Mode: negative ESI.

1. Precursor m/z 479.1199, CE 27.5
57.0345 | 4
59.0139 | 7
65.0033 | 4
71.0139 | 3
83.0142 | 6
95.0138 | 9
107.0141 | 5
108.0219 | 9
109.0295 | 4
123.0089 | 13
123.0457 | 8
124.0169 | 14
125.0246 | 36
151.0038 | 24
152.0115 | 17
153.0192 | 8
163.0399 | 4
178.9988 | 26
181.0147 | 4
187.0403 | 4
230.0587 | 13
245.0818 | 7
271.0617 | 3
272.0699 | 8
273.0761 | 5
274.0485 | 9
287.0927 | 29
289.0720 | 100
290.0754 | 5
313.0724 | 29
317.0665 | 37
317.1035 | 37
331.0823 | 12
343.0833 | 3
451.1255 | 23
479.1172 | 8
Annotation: Likely formula C22H24O12 ([M-H]-, ion C22H23O12-). Class: Flavonoids.
Peaks: 479.1172 = C22H23O12- precursor | 451.1255 = C21H23O11- (loss of CO) | 331.0823 = C17H15O7- | 317.1035 = C17H17O6- | 317.0665 = C16H13O7- | 313.0724 = C17H13O6- | 289.0720 = C15H13O6- | 287.0927 = C16H15O5- | 245.0818 = C14H13O4- | 230.0587 = C13H10O4-• | 153.0192 = C7H5O4- | 152.0115 = C7H4O4-• | 125.0246 = C6H5O3- | 124.0169 = C6H4O3-• | 123.0457 = C7H7O2- | 95.0138 = C5H3O2- | 83.0142 = C4H3O2- | 65.0033 = C4HO- | 59.0139 = C2H3O2-

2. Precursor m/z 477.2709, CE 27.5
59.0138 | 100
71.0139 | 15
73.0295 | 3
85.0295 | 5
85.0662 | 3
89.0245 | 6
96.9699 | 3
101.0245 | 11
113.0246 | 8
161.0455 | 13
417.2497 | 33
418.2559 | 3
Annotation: Composition C23H41O10-; not identified further. Class: Prenol lipids.
Peaks: 417.2497 = C21H37O8- (loss of C2H4O2) | 161.0455 = C6H9O5- | 113.0246 = C5H5O3- | 101.0245 = C4H5O3- | 89.0245 = C3H5O3- | 85.0295 = C4H5O2- | 71.0139 = C3H3O2- | 59.0138 = C2H3O2-

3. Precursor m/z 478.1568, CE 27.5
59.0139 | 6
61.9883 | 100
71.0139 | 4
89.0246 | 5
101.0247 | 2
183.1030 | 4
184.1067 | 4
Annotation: Level 4: C19H28NO13-.
Peaks: 89.0246 = C3H5O3- | 59.0139 = C2H3O2-

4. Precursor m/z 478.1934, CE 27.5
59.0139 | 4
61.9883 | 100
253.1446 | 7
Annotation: Level 4: C20H32NO12-.
Peaks: 253.1446 = C14H21O4- | 59.0139 = C2H3O2-

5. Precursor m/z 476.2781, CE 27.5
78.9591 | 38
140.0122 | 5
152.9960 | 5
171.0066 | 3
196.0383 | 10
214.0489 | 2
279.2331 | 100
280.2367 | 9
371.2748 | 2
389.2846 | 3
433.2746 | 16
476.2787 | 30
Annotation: Lipid: LPE 18:2 (C23H44NO7P, [M-H]-).
Peaks: 476.2787 = C23H43NO7P- precursor | 433.2746 = C22H42O6P- (loss of HNCO) | 279.2331 = C18H31O2- | 196.0383 = C5H11NO5P- | 152.9960 = C3H6O5P- | 140.0122 = C2H7NO4P- | 78.9591 = O3P-

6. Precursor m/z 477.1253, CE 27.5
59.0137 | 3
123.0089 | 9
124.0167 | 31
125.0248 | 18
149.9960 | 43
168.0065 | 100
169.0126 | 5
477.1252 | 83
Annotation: Likely formula C19H26O14 ([M-H]-, ion C19H25O14-).
Peaks: 477.1252 = C19H25O14- precursor | 168.0065 = C7H4O5-• | 125.0248 = C6H5O3- | 124.0167 = C6H4O3-•

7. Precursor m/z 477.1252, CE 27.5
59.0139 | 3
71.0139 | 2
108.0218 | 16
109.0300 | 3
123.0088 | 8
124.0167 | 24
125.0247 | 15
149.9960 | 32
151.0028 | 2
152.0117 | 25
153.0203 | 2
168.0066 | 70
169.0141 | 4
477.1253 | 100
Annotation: Likely formula C19H26O14 ([M-H]-, ion C19H25O14-).
Peaks: 477.1253 = C19H25O14- precursor | 169.0141 = C7H5O5- | 168.0066 = C7H4O5-• | 152.0117 = C7H4O4-• | 125.0247 = C6H5O3- | 124.0167 = C6H4O3-• | 108.0218 = C6H4O2-•

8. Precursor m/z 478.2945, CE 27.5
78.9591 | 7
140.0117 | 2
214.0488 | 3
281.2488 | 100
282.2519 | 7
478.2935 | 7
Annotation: Level 3: LPE 18:1 | C23H46NO7P | [M-H]-. The chain is known only by its carbons and double bonds.
Peaks: 478.2935 = C23H45NO7P- precursor | 281.2488 = C18H33O2- | 78.9591 = O3P-

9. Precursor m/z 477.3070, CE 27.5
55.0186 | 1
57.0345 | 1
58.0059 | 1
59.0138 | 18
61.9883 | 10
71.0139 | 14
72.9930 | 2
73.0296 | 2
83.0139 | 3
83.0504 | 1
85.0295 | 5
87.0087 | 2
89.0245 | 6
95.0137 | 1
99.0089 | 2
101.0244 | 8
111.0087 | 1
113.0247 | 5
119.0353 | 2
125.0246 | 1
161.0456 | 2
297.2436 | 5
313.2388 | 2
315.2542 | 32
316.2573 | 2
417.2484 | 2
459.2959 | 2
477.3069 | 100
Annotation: Composition C24H45O9-; not identified further. Class: Fatty Acyls.
Peaks: 477.3069 = C24H45O9- precursor | 459.2959 = C24H43O8- (loss of H2O) | 315.2542 = C18H35O4- | 313.2388 = C18H33O4- | 297.2436 = C18H33O3- | 161.0456 = C6H9O5- | 119.0353 = C4H7O4- | 113.0247 = C5H5O3- | 101.0244 = C4H5O3- | 99.0089 = C4H3O3- | 95.0137 = C5H3O2- | 89.0245 = C3H5O3- | 87.0087 = C3H3O3- | 85.0295 = C4H5O2- | 83.0139 = C4H3O2- | 73.0296 = C3H5O2- | 72.9930 = C2HO3- | 71.0139 = C3H3O2- | 59.0138 = C2H3O2- | 57.0345 = C3H5O- | 55.0186 = C3H3O-

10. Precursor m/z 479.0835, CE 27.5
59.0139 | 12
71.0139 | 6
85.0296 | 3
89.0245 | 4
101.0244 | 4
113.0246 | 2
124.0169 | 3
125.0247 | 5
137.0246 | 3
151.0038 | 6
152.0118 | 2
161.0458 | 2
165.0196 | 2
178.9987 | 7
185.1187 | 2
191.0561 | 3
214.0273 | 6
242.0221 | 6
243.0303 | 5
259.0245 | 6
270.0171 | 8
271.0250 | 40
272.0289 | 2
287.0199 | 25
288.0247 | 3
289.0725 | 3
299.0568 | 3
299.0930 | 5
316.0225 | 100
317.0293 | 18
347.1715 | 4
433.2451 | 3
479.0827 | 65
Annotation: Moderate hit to Myricetin-3-O-galactoside, O=c1c(OC2OC(CO)C(O)C(O)C2O)c(-c2cc(O)c(O)c(O)c2)oc2cc(O)cc(O)c12; C21H20O13 as [M-H]-. The formula is firmer than the structure. Class: Phenylpropanoids and polyketides > Flavonoids. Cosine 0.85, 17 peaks.
Peaks: 479.0827 = C21H19O13- precursor | 316.0225 = C15H8O8-• | 259.0245 = C13H7O6- | 243.0303 = C13H7O5- | 165.0196 = C8H5O4- | 137.0246 = C7H5O3- | 125.0247 = C6H5O3-

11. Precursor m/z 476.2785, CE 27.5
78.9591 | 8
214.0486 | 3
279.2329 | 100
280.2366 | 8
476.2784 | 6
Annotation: lysophosphatidylethanolamine; LPE 18:2; C23H44NO7P; [M-H]-.
Peaks: 476.2784 = C23H43NO7P- precursor | 279.2329 = C18H31O2- | 78.9591 = O3P-

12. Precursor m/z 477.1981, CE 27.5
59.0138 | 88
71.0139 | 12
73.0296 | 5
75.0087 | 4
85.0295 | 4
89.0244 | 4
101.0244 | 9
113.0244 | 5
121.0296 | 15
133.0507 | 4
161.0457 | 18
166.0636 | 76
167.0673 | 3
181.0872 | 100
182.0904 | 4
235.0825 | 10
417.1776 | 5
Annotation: Composition C21H33O12-; not identified further.
Peaks: 417.1776 = C19H29O10- (loss of C2H4O2) | 235.0825 = C9H15O7- | 181.0872 = C10H13O3- | 166.0636 = C9H10O3-• | 161.0457 = C6H9O5- | 121.0296 = C7H5O2- | 113.0244 = C5H5O3- | 101.0244 = C4H5O3- | 89.0244 = C3H5O3- | 73.0296 = C3H5O2- | 71.0139 = C3H3O2- | 59.0138 = C2H3O2-

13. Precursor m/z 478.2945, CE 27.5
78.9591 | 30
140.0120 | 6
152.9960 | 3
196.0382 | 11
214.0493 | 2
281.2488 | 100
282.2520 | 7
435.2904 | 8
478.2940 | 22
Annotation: [M-H]- of LPE 18:1, C23H46NO7P (rule-based lipid annotation).
Peaks: 478.2940 = C23H45NO7P- precursor | 281.2488 = C18H33O2- | 196.0382 = C5H11NO5P- | 140.0120 = C2H7NO4P- | 78.9591 = O3P-

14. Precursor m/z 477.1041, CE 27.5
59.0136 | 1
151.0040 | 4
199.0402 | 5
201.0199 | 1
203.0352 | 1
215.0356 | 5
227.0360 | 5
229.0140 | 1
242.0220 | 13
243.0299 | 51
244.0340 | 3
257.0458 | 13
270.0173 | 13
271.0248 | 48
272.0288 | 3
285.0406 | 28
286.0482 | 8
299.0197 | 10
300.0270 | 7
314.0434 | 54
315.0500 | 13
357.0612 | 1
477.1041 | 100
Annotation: Isorhamnetin-3-O-glucoside, C22H22O12, [M-H]-, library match (level 2). SMILES COc1cc(-c2oc3cc(O)cc(O)c3c(=O)c2OC2OC(CO)C(O)C(O)C2O)ccc1O Regioisomers cannot be ruled out by MS2. Class: Phenylpropanoids and polyketides / Flavonoids. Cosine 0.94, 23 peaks.
Peaks: 477.1041 = C22H21O12- precursor | 314.0434 = C16H10O7-• | 286.0482 = C15H10O6-• | 285.0406 = C15H9O6- | 257.0458 = C14H9O5- | 243.0299 = C13H7O5- | 227.0360 = C13H7O4- | 215.0356 = C12H7O4- | 199.0402 = C12H7O3-

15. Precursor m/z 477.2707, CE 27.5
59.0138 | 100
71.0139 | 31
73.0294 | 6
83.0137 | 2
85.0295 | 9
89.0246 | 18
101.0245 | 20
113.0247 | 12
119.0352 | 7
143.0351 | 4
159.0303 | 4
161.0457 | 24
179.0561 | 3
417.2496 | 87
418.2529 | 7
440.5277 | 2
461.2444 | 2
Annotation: Composition C23H41O10-; not identified further. Class: Prenol lipids.
Peaks: 417.2496 = C21H37O8- (loss of C2H4O2) | 161.0457 = C6H9O5- | 119.0352 = C4H7O4- | 113.0247 = C5H5O3- | 101.0245 = C4H5O3- | 89.0246 = C3H5O3- | 85.0295 = C4H5O2- | 73.0294 = C3H5O2- | 71.0139 = C3H3O2- | 59.0138 = C2H3O2-

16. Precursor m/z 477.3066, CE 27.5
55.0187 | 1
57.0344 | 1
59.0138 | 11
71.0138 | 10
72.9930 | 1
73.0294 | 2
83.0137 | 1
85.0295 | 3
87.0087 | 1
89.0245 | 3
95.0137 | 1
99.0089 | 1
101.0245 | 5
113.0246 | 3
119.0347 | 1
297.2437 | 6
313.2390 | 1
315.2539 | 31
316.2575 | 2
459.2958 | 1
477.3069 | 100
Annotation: Likely formula C24H46O9 ([M-H]-, ion C24H45O9-). Class: Fatty Acyls.
Peaks: 477.3069 = C24H45O9- precursor | 459.2958 = C24H43O8- (loss of H2O) | 315.2539 = C18H35O4- | 297.2437 = C18H33O3- | 113.0246 = C5H5O3- | 101.0245 = C4H5O3- | 89.0245 = C3H5O3- | 85.0295 = C4H5O2- | 83.0137 = C4H3O2- | 73.0294 = C3H5O2- | 71.0138 = C3H3O2- | 59.0138 = C2H3O2-
Ranked candidates for C24H46O9 [M-H]-: 0.08 CCCCCCCCC(OC1OC(CO)C(O)C(O)C1O)C(O)CCCCCCCC(=O)O (in silico) | 0.07 CCCCCCCCC(O)C(CCCCCCCC(=O)O)OC1OC(CO)C(O)C(O)C1O (in silico) | 0.85 something else

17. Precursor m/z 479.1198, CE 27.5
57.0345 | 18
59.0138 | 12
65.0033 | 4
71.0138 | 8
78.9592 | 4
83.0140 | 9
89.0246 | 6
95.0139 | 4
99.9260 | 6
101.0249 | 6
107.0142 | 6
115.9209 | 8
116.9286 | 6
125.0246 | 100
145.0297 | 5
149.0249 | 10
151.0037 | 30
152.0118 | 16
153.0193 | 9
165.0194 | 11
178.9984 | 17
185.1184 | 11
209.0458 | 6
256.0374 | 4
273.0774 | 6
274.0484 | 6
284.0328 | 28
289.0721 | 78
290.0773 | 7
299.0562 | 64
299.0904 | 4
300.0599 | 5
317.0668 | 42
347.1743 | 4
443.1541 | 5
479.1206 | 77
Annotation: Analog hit: Hovetrichoside C | O=C1c2c(OC3OC(CO)C(O)C(O)C3O)cc(O)cc2OC1(O)Cc1ccc(O)cc1 | [M-H]- | delta +30.0106 | +CH2O. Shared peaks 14, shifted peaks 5. So [M-H]- of C22H24O12. The scaffold is a hypothesis. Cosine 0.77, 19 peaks.
Peaks: 479.1206 = C22H23O12- precursor | 317.0668 = C16H13O7- | 299.0562 = C16H11O6- | 289.0721 = C15H13O6- | 273.0774 = C15H13O5- | 209.0458 = C10H9O5- | 153.0193 = C7H5O4- | 152.0118 = C7H4O4-• | 149.0249 = C8H5O3- | 125.0246 = C6H5O3- | 95.0139 = C5H3O2- | 89.0246 = C3H5O3- | 83.0140 = C4H3O2- | 65.0033 = C4HO- | 59.0138 = C2H3O2- | 57.0345 = C3H5O-

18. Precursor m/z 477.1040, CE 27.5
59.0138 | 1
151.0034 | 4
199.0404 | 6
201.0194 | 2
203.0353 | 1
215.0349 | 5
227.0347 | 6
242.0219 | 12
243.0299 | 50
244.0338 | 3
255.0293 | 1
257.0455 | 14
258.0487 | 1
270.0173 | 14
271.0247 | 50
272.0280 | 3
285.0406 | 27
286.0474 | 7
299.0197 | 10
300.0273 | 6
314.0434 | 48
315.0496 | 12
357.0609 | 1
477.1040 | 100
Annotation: [M-H]-, C22H22O12, COc1cc(-c2oc3cc(O)cc(O)c3c(=O)c2OC2OC(CO)C(O)C(O)C2O)ccc1O, Isorhamnetin-3-O-glucoside [level 2] Regioisomers cannot be ruled out by MS2. Class: Flavonoids. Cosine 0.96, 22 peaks.
Peaks: 477.1040 = C22H21O12- precursor | 314.0434 = C16H10O7-• | 300.0273 = C15H8O7-• | 285.0406 = C15H9O6- | 257.0455 = C14H9O5- | 243.0299 = C13H7O5- | 227.0347 = C13H7O4- | 215.0349 = C12H7O4- | 199.0404 = C12H7O3-

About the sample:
Source given for the study: Schisandra chinensis
Instrument: Q Exactive
Data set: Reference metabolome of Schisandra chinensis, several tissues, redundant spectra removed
